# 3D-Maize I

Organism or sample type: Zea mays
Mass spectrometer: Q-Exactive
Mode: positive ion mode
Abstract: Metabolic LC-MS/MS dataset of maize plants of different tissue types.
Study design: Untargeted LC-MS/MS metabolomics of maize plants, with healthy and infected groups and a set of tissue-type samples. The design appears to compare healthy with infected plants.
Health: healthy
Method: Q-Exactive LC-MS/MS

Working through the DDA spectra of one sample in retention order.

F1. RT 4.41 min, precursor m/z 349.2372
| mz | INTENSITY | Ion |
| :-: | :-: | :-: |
| 79.0548 | 42 | C6H7+ |
| 81.0704 | 100 | C6H9+ |
| 91.0548 | 48 | C7H7+ |
| 93.0704 | 61 | C7H9+ |
| 95.0860 | 48 | C7H11+ |
| 97.0652 | 26 | C6H9O+ |
| 105.0702 | 81 | C8H9+ |
| 107.0495 | 19 | C7H7O+ |
| 107.0859 | 41 | C8H11+ |
| 109.0652 | 40 | C7H9O+ |
| 109.1027 | 23 |  |
| 117.0701 | 19 | C9H9+ |
| 119.0857 | 74 | C9H11+ |
| 121.1028 | 37 |  |
| 131.0856 | 36 | C10H11+ |
| 133.1012 | 83 | C10H13+ |
| 135.1186 | 32 |  |
| 145.1012 | 39 | C11H13+ |
| 147.1168 | 57 | C11H15+ |
| 149.1325 | 29 | C11H17+ |
| 159.1167 | 41 | C12H15+ |
| 161.1324 | 42 | C12H17+ |
| 179.1430 | 27 | C12H19O+ |
| 241.1953 | 25 |  |
| 259.2055 | 75 |  |
| 275.2003 | 82 | C18H27O2+ (C3H6O2 lost) |
| 276.2039 | 20 |  |
| 349.2365 | 60 | precursor |
Interpretation: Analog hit: FA 18:2;O3 | [M+H-2H2O]+ | delta +56.0262 | +C3H4O. Ion formula C21H33O4+. The scaffold is a hypothesis.

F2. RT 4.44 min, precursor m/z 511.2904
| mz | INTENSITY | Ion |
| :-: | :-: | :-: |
| 79.0549 | 26 | C6H7+ |
| 81.0340 | 27 | C5H5O+ |
| 81.0705 | 60 | C6H9+ |
| 85.0291 | 32 | C4H5O2+ |
| 91.0547 | 32 | C7H7+ |
| 93.0704 | 42 | C7H9+ |
| 95.0860 | 41 | C7H11+ |
| 97.0299 | 35 |  |
| 97.0652 | 30 | C6H9O+ |
| 105.0714 | 67 |  |
| 107.0859 | 38 | C8H11+ |
| 119.0859 | 51 | C9H11+ |
| 121.1015 | 30 |  |
| 131.0855 | 33 | C10H11+ |
| 133.1013 | 75 | C10H13+ |
| 135.1168 | 29 | C10H15+ |
| 145.1031 | 37 |  |
| 147.1169 | 51 | C11H15+ |
| 149.1326 | 28 | C11H17+ |
| 159.1168 | 41 | C12H15+ |
| 161.1326 | 37 | C12H17+ |
| 173.1325 | 23 | C13H17+ |
| 241.1947 | 30 | C18H25+ |
| 259.2054 | 64 | C18H27O+ |
| 275.2004 | 100 | C18H27O2+ |
| 276.2040 | 24 |  |
| 349.2376 | 63 | C21H33O4+ |
| 351.2523 | 62 | C21H35O4+ |
Interpretation: The ion is C27H43O9+.

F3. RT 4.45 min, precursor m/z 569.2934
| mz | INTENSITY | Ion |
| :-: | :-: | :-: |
| 483.2196 | 100 | C22H36NaO10+ (C5H10O lost) |
| 484.2233 | 31 |  |
| 485.2256 | 4 |  |
| 551.2809 | 7 |  |
| 569.2924 | 12 | precursor |
Interpretation: Likely formula C27H46O11 ([M+Na]+, ion C27H46NaO11+).

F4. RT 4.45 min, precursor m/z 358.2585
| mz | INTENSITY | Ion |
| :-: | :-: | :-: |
| 79.0548 | 9 | C6H7+ |
| 81.0704 | 36 | C6H9+ |
| 83.0860 | 13 | C6H11+ |
| 93.0704 | 11 | C7H9+ |
| 95.0495 | 8 | C6H7O+ |
| 95.0870 | 8 |  |
| 97.1016 | 36 | C7H13+ |
| 105.0702 | 9 | C8H9+ |
| 107.0858 | 18 | C8H11+ |
| 109.1015 | 11 | C8H13+ |
| 111.0444 | 30 | C6H7O2+ |
| 119.0858 | 15 | C9H11+ |
| 121.1028 | 9 |  |
| 123.0806 | 26 | C8H11O+ |
| 125.0962 | 49 | C8H13O+ |
| 137.0961 | 35 | C9H13O+ |
| 145.1013 | 16 | C11H13+ |
| 147.0803 | 11 | C10H11O+ |
| 163.1117 | 17 | C11H15O+ |
| 165.0914 | 8 | C10H13O2+ |
| 181.1222 | 12 | C11H17O2+ |
| 189.1120 | 40 | C9H17O4+ |
| 191.1093 | 10 |  |
| 211.1321 | 9 |  |
| 227.1272 | 10 | C12H19O4+ |
| 273.1844 | 33 | C18H25O2+ (CH11NO3 lost) |
| 291.1951 | 100 | C18H27O3+ (CH9NO2 lost) |
| 292.1982 | 23 |  |
Interpretation: Likely formula C19H32O5 ([M+NH4]+, ion C19H36NO5+).

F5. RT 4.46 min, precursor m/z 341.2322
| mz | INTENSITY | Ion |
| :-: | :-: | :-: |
| 79.0548 | 11 | C6H7+ |
| 81.0704 | 36 | C6H9+ |
| 83.0861 | 16 | C6H11+ |
| 93.0703 | 12 | C7H9+ |
| 97.1016 | 53 | C7H13+ |
| 105.0702 | 9 | C8H9+ |
| 107.0859 | 21 | C8H11+ |
| 109.1016 | 9 | C8H13+ |
| 111.0444 | 31 | C6H7O2+ |
| 119.0857 | 16 | C9H11+ |
| 121.1012 | 9 |  |
| 123.0806 | 53 | C8H11O+ |
| 125.0962 | 70 | C8H13O+ |
| 135.0804 | 10 | C9H11O+ |
| 137.0961 | 35 | C9H13O+ |
| 145.1010 | 12 | C11H13+ |
| 147.0805 | 13 | C10H11O+ |
| 153.0910 | 12 | C9H13O2+ |
| 163.1115 | 16 | C11H15O+ |
| 165.0910 | 12 | C10H13O2+ |
| 171.1038 | 9 |  |
| 181.1223 | 13 | C11H17O2+ |
| 189.1120 | 61 | C9H17O4+ |
| 191.1095 | 12 |  |
| 273.1846 | 35 | C18H25O2+ (CH8O3 lost) |
| 291.1951 | 100 | C18H27O3+ (CH6O2 lost) |
| 292.1985 | 25 |  |
| 309.2056 | 9 | C18H29O4+ (CH4O lost) |
Interpretation: The ion is C19H33O5+.

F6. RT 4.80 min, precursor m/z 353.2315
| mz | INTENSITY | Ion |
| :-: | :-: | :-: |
| 79.0548 | 25 | C6H7+ |
| 81.0704 | 53 | C6H9+ |
| 83.0860 | 22 | C6H11+ |
| 91.0546 | 29 | C7H7+ |
| 93.0703 | 35 | C7H9+ |
| 95.0860 | 42 | C7H11+ |
| 105.0701 | 44 | C8H9+ |
| 107.0859 | 34 | C8H11+ |
| 109.0664 | 17 |  |
| 109.1017 | 28 | C8H13+ |
| 119.0856 | 55 | C9H11+ |
| 121.1015 | 33 |  |
| 123.1185 | 16 |  |
| 131.0856 | 27 | C10H11+ |
| 133.1012 | 70 | C10H13+ |
| 135.1185 | 17 |  |
| 145.1012 | 40 | C11H13+ |
| 147.1188 | 39 |  |
| 149.0960 | 20 | C10H13O+ |
| 159.1166 | 31 | C12H15+ |
| 173.1348 | 20 |  |
| 239.1796 | 20 | C18H23+ |
| 257.1119 | 22 |  |
| 257.1899 | 35 | C18H25O+ (C2H8O4 lost) |
| 275.2003 | 100 | C18H27O2+ (C2H6O3 lost) |
| 276.2021 | 31 |  |
| 289.2155 | 55 |  |
| 307.2318 | 18 |  |
Interpretation: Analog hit: FA 18:2;O3 | [M+H-H2O]+ | delta +42.0106 | +C2H2O. That gives C20H33O5+. Treat the relationship as a lead only.

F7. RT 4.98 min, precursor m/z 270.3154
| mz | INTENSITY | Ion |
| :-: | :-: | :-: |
| 85.1017 | 2 | C6H13+ |
| 95.0861 | 1 |  |
| 102.1281 | 2 | C6H16N+ |
| 158.1902 | 1 | C10H24N+ |
| 186.2216 | 18 | C12H28N+ (C6H12 lost) |
| 187.2249 | 3 |  |
| 237.1850 | 1 |  |
| 270.3152 | 100 | precursor |
Interpretation: The ion is C18H40N+.

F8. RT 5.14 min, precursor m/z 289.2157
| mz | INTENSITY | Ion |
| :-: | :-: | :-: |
| 79.0549 | 12 | C6H7+ |
| 81.0705 | 28 | C6H9+ |
| 83.0861 | 15 | C6H11+ |
| 91.0547 | 29 | C7H7+ |
| 93.0704 | 18 | C7H9+ |
| 95.0495 | 7 | C6H7O+ |
| 95.0860 | 25 | C7H11+ |
| 97.1026 | 7 |  |
| 105.0703 | 44 | C8H9+ |
| 107.0859 | 16 | C8H11+ |
| 109.1015 | 14 | C8H13+ |
| 117.0702 | 9 | C9H9+ |
| 119.0857 | 41 | C9H11+ |
| 121.1016 | 11 |  |
| 131.0856 | 19 | C10H11+ |
| 133.1013 | 53 | C10H13+ |
| 135.1167 | 8 | C10H15+ |
| 145.1011 | 29 | C11H13+ |
| 147.1167 | 33 | C11H15+ |
| 159.1167 | 23 | C12H15+ |
| 161.1324 | 11 | C12H17+ |
| 171.1168 | 10 | C13H15+ |
| 172.0993 | 8 |  |
| 173.1351 | 14 |  |
| 239.1834 | 8 |  |
| 257.1896 | 20 | C18H25O+ (CH4O lost) |
| 273.1848 | 12 | C18H25O2+ (CH4 lost) |
| 289.2156 | 100 | precursor |
Interpretation: The ion is C19H29O2+.

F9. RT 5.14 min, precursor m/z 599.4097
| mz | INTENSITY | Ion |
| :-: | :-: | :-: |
| 93.0704 | 38 | C7H9+ |
| 95.0860 | 27 | C7H11+ |
| 105.0714 | 35 |  |
| 107.0860 | 39 | C8H11+ |
| 109.1014 | 25 | C8H13+ |
| 119.0858 | 50 | C9H11+ |
| 121.1013 | 63 |  |
| 131.0855 | 24 | C10H11+ |
| 133.1011 | 34 | C10H13+ |
| 135.0803 | 24 | C9H11O+ |
| 143.0855 | 33 | C11H11+ |
| 145.1012 | 49 | C11H13+ |
| 147.0804 | 26 | C10H11O+ |
| 149.0982 | 25 |  |
| 151.0775 | 23 |  |
| 157.1013 | 41 | C12H13+ |
| 159.1191 | 30 |  |
| 165.0910 | 53 | C10H13O2+ |
| 167.1067 | 27 | C10H15O2+ |
| 171.1167 | 27 | C13H15+ |
| 197.1353 | 24 |  |
| 209.1321 | 24 | C16H17+ |
| 221.1571 | 78 |  |
| 233.1574 | 60 |  |
| 317.1790 | 33 |  |
| 507.3466 | 86 | C33H47O4+ (C7H8 lost) |
| 508.3503 | 33 |  |
| 599.4097 | 100 | precursor |
Interpretation: The ion is C40H55O4+. Class: Prenol lipids.

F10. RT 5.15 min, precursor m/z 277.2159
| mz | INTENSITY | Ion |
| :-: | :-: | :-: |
| 79.0548 | 60 | C6H7+ |
| 81.0704 | 33 | C6H9+ |
| 83.0860 | 10 | C6H11+ |
| 91.0547 | 15 | C7H7+ |
| 93.0703 | 100 | C7H9+ |
| 94.0736 | 9 |  |
| 95.0859 | 31 | C7H11+ |
| 97.1015 | 8 | C7H13+ |
| 105.0703 | 13 | C8H9+ |
| 107.0858 | 66 | C8H11+ |
| 109.1014 | 22 | C8H13+ |
| 119.0856 | 12 | C9H11+ |
| 121.1013 | 76 |  |
| 122.1046 | 9 |  |
| 123.1169 | 7 | C9H15+ |
| 131.0854 | 6 | C10H11+ |
| 133.1011 | 22 | C10H13+ |
| 135.1168 | 92 | C10H15+ |
| 136.1201 | 12 |  |
| 147.1167 | 12 | C11H15+ |
| 149.1324 | 37 | C11H17+ |
| 150.1360 | 6 |  |
| 156.0360 | 8 |  |
| 159.1167 | 6 | C12H15+ |
| 161.1323 | 8 | C12H17+ |
| 163.1480 | 9 | C12H19+ |
| 235.1687 | 7 | C15H23O2+ (C3H6 lost) |
| 277.2159 | 78 | precursor |
Interpretation: The ion is C18H29O2+.

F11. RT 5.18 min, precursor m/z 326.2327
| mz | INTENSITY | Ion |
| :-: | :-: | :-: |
| 79.0549 | 6 | C6H7+ |
| 81.0704 | 21 | C6H9+ |
| 83.0496 | 5 | C5H7O+ |
| 83.0860 | 5 | C6H11+ |
| 91.0547 | 18 | C7H7+ |
| 93.0703 | 16 | C7H9+ |
| 95.0495 | 6 | C6H7O+ |
| 95.0860 | 9 | C7H11+ |
| 99.0444 | 6 | C5H7O2+ |
| 105.0702 | 17 | C8H9+ |
| 107.0859 | 29 | C8H11+ |
| 109.0650 | 5 | C7H9O+ |
| 109.1015 | 58 | C8H13+ |
| 110.1047 | 5 |  |
| 113.0602 | 5 | C6H9O2+ |
| 119.0857 | 5 | C9H11+ |
| 121.1014 | 6 |  |
| 123.1170 | 12 | C9H15+ |
| 133.1012 | 100 | C10H13+ |
| 134.1046 | 13 |  |
| 135.1169 | 5 | C10H15+ |
| 151.1117 | 71 | C10H15O+ |
| 152.1149 | 9 |  |
| 169.1222 | 15 | C10H17O2+ |
| 215.1275 | 5 | C11H19O4+ |
| 273.1844 | 8 | C18H25O2+ (2 H2O + NH3 lost) |
| 275.2005 | 5 |  |
| 291.1959 | 13 | C18H27O3+ (H2O + NH3 lost) |
Interpretation: Likely formula C18H28O4 ([M+NH4]+, ion C18H32NO4+).

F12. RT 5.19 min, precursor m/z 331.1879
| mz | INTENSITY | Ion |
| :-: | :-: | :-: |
| 81.0713 | 11 |  |
| 83.0870 | 7 |  |
| 85.1019 | 6 | C6H13+ |
| 87.0454 | 4 |  |
| 95.0859 | 15 | C7H11+ |
| 97.1026 | 5 |  |
| 107.0867 | 3 | C8H11+ |
| 109.1015 | 9 | C8H13+ |
| 121.1029 | 3 |  |
| 123.1174 | 6 | C9H15+ |
| 135.1183 | 4 |  |
| 149.1343 | 3 |  |
| 161.0597 | 6 | C10H9O2+ |
| 247.1335 | 2 | C15H19O3+ (C3H9NaO lost) |
| 251.2050 | 4 |  |
| 269.2154 | 4 |  |
| 291.1953 | 3 | C18H27O3+ (HNaO lost) |
| 313.1440 | 2 |  |
| 313.1770 | 47 | C18H26NaO3+ (H2O lost) |
| 313.2737 | 11 |  |
| 314.1808 | 14 |  |
| 331.1879 | 100 | precursor |
Interpretation: Likely formula C18H28O4 ([M+Na]+, ion C18H28NaO4+).

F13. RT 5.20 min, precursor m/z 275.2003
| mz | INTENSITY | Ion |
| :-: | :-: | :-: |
| 79.0548 | 26 | C6H7+ |
| 81.0705 | 42 | C6H9+ |
| 83.0862 | 7 | C6H11+ |
| 87.0446 | 11 | C4H7O2+ |
| 91.0547 | 33 | C7H7+ |
| 93.0704 | 38 | C7H9+ |
| 95.0860 | 26 | C7H11+ |
| 97.0652 | 15 | C6H9O+ |
| 105.0702 | 71 | C8H9+ |
| 107.0507 | 7 |  |
| 107.0858 | 27 | C8H11+ |
| 109.1015 | 12 | C8H13+ |
| 117.0701 | 9 | C9H9+ |
| 119.0857 | 47 | C9H11+ |
| 121.1014 | 23 |  |
| 131.0856 | 18 | C10H11+ |
| 133.1012 | 71 | C10H13+ |
| 134.1046 | 9 |  |
| 135.1168 | 22 | C10H15+ |
| 145.1012 | 20 | C11H13+ |
| 147.1168 | 29 | C11H15+ |
| 149.0961 | 10 | C10H13O+ |
| 149.1326 | 11 | C11H17+ |
| 159.1169 | 13 | C12H15+ |
| 161.1323 | 8 | C12H17+ |
| 172.0967 | 18 |  |
| 257.1895 | 10 | C18H25O+ (H2O lost) |
| 275.2003 | 100 | precursor |
Interpretation: The ion is C18H27O2+.

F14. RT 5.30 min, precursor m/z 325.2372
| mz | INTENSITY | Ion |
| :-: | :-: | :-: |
| 79.0548 | 29 | C6H7+ |
| 81.0704 | 100 | C6H9+ |
| 83.0861 | 26 | C6H11+ |
| 91.0547 | 33 | C7H7+ |
| 93.0704 | 91 | C7H9+ |
| 95.0496 | 71 | C6H7O+ |
| 95.0860 | 79 | C7H11+ |
| 97.0652 | 50 |  |
| 105.0702 | 68 | C8H9+ |
| 107.0859 | 67 | C8H11+ |
| 109.0651 | 28 | C7H9O+ |
| 109.1014 | 59 | C8H13+ |
| 119.0857 | 90 | C9H11+ |
| 121.1014 | 71 |  |
| 123.0805 | 28 | C8H11O+ |
| 123.1170 | 31 | C9H15+ |
| 131.0858 | 42 | C10H11+ |
| 133.1012 | 94 | C10H13+ |
| 135.1168 | 35 | C10H15+ |
| 145.1011 | 57 | C11H13+ |
| 147.1187 | 49 |  |
| 151.1138 | 25 |  |
| 157.1011 | 44 | C12H13+ |
| 159.1169 | 68 | C12H15+ |
| 173.1349 | 30 |  |
| 175.1506 | 27 |  |
| 275.2007 | 61 |  |
| 291.2331 | 31 |  |
Interpretation: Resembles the [M+H]+ spectrum of 3-HYDROXY-4-(SUCCIN-2-YL)-CARYOLANE delta-LACTONE (CC12CCC3C(CC3(C)C)C3(C1)OC(=O)CC(C(=O)O)C3CC2, m/z 321.2060); the precursor differs by +H4. Formula C19H32O4, [M+H]+. The formula is firmer than the structure.

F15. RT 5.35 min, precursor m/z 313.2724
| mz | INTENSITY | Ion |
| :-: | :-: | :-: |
| 81.0704 | 42 | C6H9+ |
| 83.0869 | 28 |  |
| 85.0655 | 15 | C5H9O+ |
| 85.1018 | 23 | C6H13+ |
| 91.0547 | 57 | C7H7+ |
| 93.0703 | 13 | C7H9+ |
| 95.0860 | 62 | C7H11+ |
| 97.1016 | 21 | C7H13+ |
| 107.0858 | 13 | C8H11+ |
| 109.1015 | 41 | C8H13+ |
| 121.1029 | 17 |  |
| 123.1172 | 21 | C9H15+ |
| 133.1029 | 11 |  |
| 135.1169 | 17 | C10H15+ |
| 137.1340 | 11 |  |
| 147.1185 | 10 |  |
| 149.0232 | 20 |  |
| 149.1343 | 12 |  |
| 161.1348 | 11 |  |
| 233.2299 | 13 |  |
| 261.2255 | 12 |  |
| 267.2314 | 16 | C17H31O2+ (C2H6O lost) |
| 277.2175 | 14 |  |
| 279.2314 | 77 | C18H31O2+ (CH6O lost) |
| 295.2281 | 16 |  |
| 297.1870 | 16 |  |
| 297.2434 | 17 | C18H33O3+ (CH4 lost) |
| 313.2729 | 100 | precursor |
Interpretation: Tentative composition C19H37O3+.

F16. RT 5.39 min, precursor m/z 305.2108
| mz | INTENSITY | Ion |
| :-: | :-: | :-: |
| 79.0548 | 8 | C6H7+ |
| 81.0705 | 21 | C6H9+ |
| 83.0861 | 7 | C6H11+ |
| 91.0547 | 7 | C7H7+ |
| 93.0704 | 10 | C7H9+ |
| 95.0869 | 12 |  |
| 97.1026 | 8 |  |
| 105.0704 | 9 | C8H9+ |
| 107.0859 | 12 | C8H11+ |
| 109.0663 | 7 |  |
| 109.1027 | 6 |  |
| 119.0856 | 15 | C9H11+ |
| 121.1015 | 9 |  |
| 125.0963 | 14 | C8H13O+ |
| 131.0856 | 10 | C10H11+ |
| 133.1014 | 8 | C10H13+ |
| 135.0806 | 7 | C9H11O+ |
| 135.1171 | 6 | C10H15+ |
| 145.1031 | 13 |  |
| 147.0804 | 10 | C10H11O+ |
| 147.1167 | 7 | C11H15+ |
| 159.1168 | 7 | C12H15+ |
| 163.1118 | 7 | C11H15O+ |
| 273.1850 | 16 |  |
| 275.2004 | 10 | C18H27O2+ (CH2O lost) |
| 286.2296 | 5 |  |
| 287.2404 | 6 |  |
| 305.2108 | 100 | precursor |
Interpretation: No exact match. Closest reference: FA 18:3;O2 ([M+H-H2O]+ 293.2111), shifted by +12.0000 (+C). That gives C19H29O3+. The link is tentative.

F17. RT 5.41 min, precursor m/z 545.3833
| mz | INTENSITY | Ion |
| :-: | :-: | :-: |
| 79.0548 | 38 | C6H7+ |
| 81.0341 | 50 | C5H5O+ |
| 81.0705 | 53 | C6H9+ |
| 83.0861 | 28 | C6H11+ |
| 85.0298 | 14 |  |
| 91.0547 | 29 | C7H7+ |
| 93.0704 | 50 | C7H9+ |
| 95.0496 | 24 | C6H7O+ |
| 95.0860 | 39 | C7H11+ |
| 105.0702 | 28 | C8H9+ |
| 107.0859 | 31 | C8H11+ |
| 109.1015 | 19 | C8H13+ |
| 111.0820 | 15 |  |
| 119.0871 | 28 |  |
| 121.1013 | 33 |  |
| 131.0872 | 22 |  |
| 133.1011 | 23 | C10H13+ |
| 135.1168 | 19 | C10H15+ |
| 145.1010 | 12 | C11H13+ |
| 147.1188 | 23 |  |
| 157.1033 | 20 |  |
| 175.1117 | 23 | C12H15O+ |
| 193.1223 | 63 | C12H17O2+ |
| 211.1325 | 50 | C12H19O3+ |
| 267.1589 | 19 | C15H23O4+ |
| 335.2574 | 13 | C21H35O3+ |
| 527.3729 | 22 | C33H51O5+ (H2O lost) |
| 545.3837 | 100 | precursor |
Interpretation: The ion is C33H53O6+.

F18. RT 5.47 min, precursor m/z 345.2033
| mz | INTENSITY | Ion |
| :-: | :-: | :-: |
| 95.0860 | 3 | C7H11+ |
| 109.1014 | 3 | C8H13+ |
| 261.1460 | 6 | C14H22NaO3+ (C5H8O lost) |
| 281.2470 | 6 |  |
| 282.2508 | 3 |  |
| 299.1974 | 2 |  |
| 327.1927 | 59 | C19H28NaO3+ (H2O lost) |
| 328.1964 | 14 |  |
| 345.2031 | 100 | precursor |
Interpretation: Likely formula C19H30O4 ([M+Na]+, ion C19H30NaO4+).

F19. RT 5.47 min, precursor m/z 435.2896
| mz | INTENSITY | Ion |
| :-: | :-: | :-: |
| 81.0704 | 5 | C6H9+ |
| 93.0704 | 6 | C7H9+ |
| 95.0870 | 5 |  |
| 105.0704 | 5 | C8H9+ |
| 107.0858 | 5 | C8H11+ |
| 109.0651 | 100 | C7H9O+ |
| 110.0697 | 8 |  |
| 119.0858 | 8 | C9H11+ |
| 121.1014 | 5 |  |
| 123.0806 | 6 | C8H11O+ |
| 131.0856 | 5 | C10H11+ |
| 133.1012 | 7 | C10H13+ |
| 135.0804 | 4 | C9H11O+ |
| 143.0857 | 4 | C11H11+ |
| 145.1030 | 7 |  |
| 151.0754 | 10 | C9H11O2+ |
| 157.1034 | 6 |  |
| 161.0983 | 5 |  |
| 165.0910 | 6 | C10H13O2+ |
| 169.1012 | 6 | C13H13+ |
| 171.1193 | 4 |  |
| 183.1194 | 6 |  |
| 189.1273 | 4 | C13H17O+ |
| 197.1328 | 4 | C15H17+ |
| 207.1412 | 5 |  |
| 221.1570 | 6 |  |
| 435.2890 | 12 | precursor |
Interpretation: The ion is C29H39O3+.

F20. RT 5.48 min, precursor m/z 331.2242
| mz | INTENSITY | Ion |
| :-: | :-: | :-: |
| 81.0705 | 4 | C6H9+ |
| 83.0870 | 3 |  |
| 87.0453 | 1 |  |
| 91.0547 | 15 | C7H7+ |
| 92.0587 | 1 |  |
| 93.0711 | 1 | C7H9+ |
| 95.0860 | 4 | C7H11+ |
| 97.1026 | 1 |  |
| 107.0868 | 1 |  |
| 109.0663 | 1 |  |
| 109.1013 | 3 | C8H13+ |
| 111.1186 | 2 |  |
| 119.0873 | 2 |  |
| 123.1182 | 1 |  |
| 135.0814 | 1 | C9H11O+ |
| 135.1180 | 1 | C10H15+ |
| 147.1182 | 1 |  |
| 161.1335 | 1 | C12H17+ |
| 171.0164 | 2 |  |
| 171.1183 | 1 |  |
| 231.2126 | 1 |  |
| 240.2683 | 10 |  |
| 249.2229 | 1 | C17H29O+ (C2H3NaO2 lost) |
| 261.1501 | 2 |  |
| 267.2355 | 1 |  |
| 285.2256 | 2 |  |
| 313.2751 | 1 |  |
| 331.2240 | 100 | precursor |
Interpretation: The ion is C19H32NaO3+. This ion alone may not settle the call.

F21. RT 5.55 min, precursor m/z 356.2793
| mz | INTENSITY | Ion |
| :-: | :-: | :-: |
| 79.0548 | 11 | C6H7+ |
| 81.0705 | 47 | C6H9+ |
| 83.0861 | 17 | C6H11+ |
| 91.0547 | 11 | C7H7+ |
| 93.0703 | 15 | C7H9+ |
| 95.0860 | 24 | C7H11+ |
| 105.0702 | 16 | C8H9+ |
| 107.0859 | 16 | C8H11+ |
| 109.0651 | 31 | C7H9O+ |
| 109.1015 | 14 | C8H13+ |
| 119.0857 | 17 | C9H11+ |
| 121.1013 | 16 |  |
| 123.0807 | 10 | C8H11O+ |
| 131.0856 | 12 | C10H11+ |
| 133.1013 | 21 | C10H13+ |
| 135.1169 | 13 | C10H15+ |
| 145.1010 | 16 | C11H13+ |
| 147.1168 | 22 | C11H15+ |
| 149.0960 | 12 | C10H13O+ |
| 149.1325 | 11 | C11H17+ |
| 159.1168 | 14 | C12H15+ |
| 163.1117 | 16 | C11H15O+ |
| 165.1274 | 10 | C11H17O+ |
| 257.1898 | 11 | C18H25O+ (C2H13NO3 lost) |
| 275.2003 | 100 | C18H27O2+ (C2H11NO2 lost) |
| 276.2037 | 24 |  |
| 307.2265 | 57 | C19H31O3+ (CH7NO lost) |
| 308.2299 | 15 |  |
Interpretation: Likely formula C20H34O4 ([M+NH4]+, ion C20H38NO4+).

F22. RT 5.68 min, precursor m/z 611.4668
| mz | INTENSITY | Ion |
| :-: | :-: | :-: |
| 79.0548 | 51 | C6H7+ |
| 81.0705 | 100 | C6H9+ |
| 91.0546 | 53 | C7H7+ |
| 93.0704 | 85 | C7H9+ |
| 95.0859 | 96 | C7H11+ |
| 105.0702 | 70 | C8H9+ |
| 107.0859 | 66 | C8H11+ |
| 109.1015 | 52 | C8H13+ |
| 119.0857 | 77 | C9H11+ |
| 121.1014 | 73 |  |
| 131.0856 | 51 | C10H11+ |
| 133.1012 | 81 | C10H13+ |
| 135.1169 | 56 | C10H15+ |
| 145.1011 | 72 | C11H13+ |
| 147.1167 | 64 | C11H15+ |
| 149.1345 | 37 |  |
| 157.1034 | 34 |  |
| 159.1169 | 56 | C12H15+ |
| 161.1325 | 53 | C12H17+ |
| 171.1192 | 43 |  |
| 173.1349 | 47 |  |
| 175.1484 | 32 | C13H19+ |
| 185.1326 | 36 | C14H17+ |
| 199.1480 | 25 | C15H19+ |
| 241.1950 | 40 | C18H25+ |
| 259.2058 | 87 | C18H27O+ |
| 333.2427 | 45 | C21H33O3+ |
| 335.2578 | 68 | C21H35O3+ |
Interpretation: The ion is C39H63O5+.
